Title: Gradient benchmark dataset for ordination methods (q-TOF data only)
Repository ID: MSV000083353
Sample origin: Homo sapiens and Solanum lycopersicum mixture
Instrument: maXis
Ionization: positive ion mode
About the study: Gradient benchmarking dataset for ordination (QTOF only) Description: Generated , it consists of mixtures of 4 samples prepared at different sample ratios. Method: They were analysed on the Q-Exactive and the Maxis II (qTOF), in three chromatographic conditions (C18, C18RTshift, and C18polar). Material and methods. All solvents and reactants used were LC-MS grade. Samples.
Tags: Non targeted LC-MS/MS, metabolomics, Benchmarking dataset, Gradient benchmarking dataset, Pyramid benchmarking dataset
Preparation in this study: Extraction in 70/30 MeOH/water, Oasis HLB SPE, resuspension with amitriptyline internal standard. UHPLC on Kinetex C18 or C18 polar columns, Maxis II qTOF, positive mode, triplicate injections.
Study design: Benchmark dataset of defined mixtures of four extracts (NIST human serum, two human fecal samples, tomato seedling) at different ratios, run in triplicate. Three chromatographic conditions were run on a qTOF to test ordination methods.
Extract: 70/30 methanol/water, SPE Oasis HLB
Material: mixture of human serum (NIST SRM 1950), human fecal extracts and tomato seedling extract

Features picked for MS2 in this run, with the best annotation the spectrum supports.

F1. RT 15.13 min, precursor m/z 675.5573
Strong, >33%: 357.279 [C24H37O2+] | Medium, 8-33%: 358.281, 339.269 [C24H35O+], 149.132 [C11H17+], 215.179 [C16H23+], 321.257 [C24H33+], 163.151, 265.253 [C18H33O+], 261.186 [C17H25O2+], 201.163 [C15H21+], 247.243 [C18H31+], 247.168 [C16H23O2+], 175.148 [C13H19+] | Weak, <8%: 283.264 [C18H35O2+], 311.276 [C23H35+], 275.199 [C18H27O2+], 195.136, 135.116 [C10H15+], 221.151, 147.117 [C11H15+], 340.266, 161.135
Annotation: Ion formula C42H75O6+; adduct and structure open.

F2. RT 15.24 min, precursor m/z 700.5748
Strong, >33%: 264.268 [C18H34N+] | Medium, 8-33%: 265.272, 282.278 [C18H36NO+], 252.270 [C17H34N+] | Weak, <8%: 520.512 [C34H66NO2+], 256.266, 521.510, 283.285, 682.551, 502.501, 573.480, 490.501, 253.273, 266.276, 491.512, 683.549, 575.511, 257.273
Annotation: Level 3: HexCer 18:1;O2/16:0 | C40H77NO8 | [M+H]+. Double-bond positions are not determined.

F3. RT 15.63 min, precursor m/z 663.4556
Strong, >33%: 495.267 [C30H40O4P+], 551.329 [C34H48O4P+], 439.204 [C26H32O4P+] | Medium, 8-33%: 496.270, 607.392 [C38H56O4P+], 552.333, 440.208, 383.141 [C22H24O4P+], 608.394 | Weak, <8%: 421.266, 497.269, 576.460, 553.335, 384.145, 645.482, 327.082, 609.399, 577.462, 441.209, 363.171, 601.490, 307.114
Annotation: Neutral formula C42H63O4P ([M+H]+); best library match Tris(2,4-di-tert-butylphenyl)phosphate, SMILES CC(C)(C)c1ccc(OP(=O)(Oc2ccc(C(C)(C)C)cc2C(C)(C)C)Oc2ccc(C(C)(C)C)cc2C(C)(C)C)c(C(C)(C)C)c1. Isomers are not excluded.

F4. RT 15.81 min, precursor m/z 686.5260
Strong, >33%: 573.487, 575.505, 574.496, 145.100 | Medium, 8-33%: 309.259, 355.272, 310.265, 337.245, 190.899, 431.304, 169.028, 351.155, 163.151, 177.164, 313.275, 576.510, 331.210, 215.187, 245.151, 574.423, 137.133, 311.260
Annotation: Not annotated.

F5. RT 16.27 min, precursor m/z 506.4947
Strong, >33%: 264.270 [C18H34N+] | Medium, 8-33%: 252.270 [C17H34N+], 265.268, 282.281 [C18H36NO+] | Weak, <8%: 175.112 [C12H15O+], 253.275, 309.182, 447.349, 417.360
Annotation: Lipid: Cer 18:1;O2/15:0 (C33H65NO3, [M+H-H2O]+). Double-bond positions are not determined.
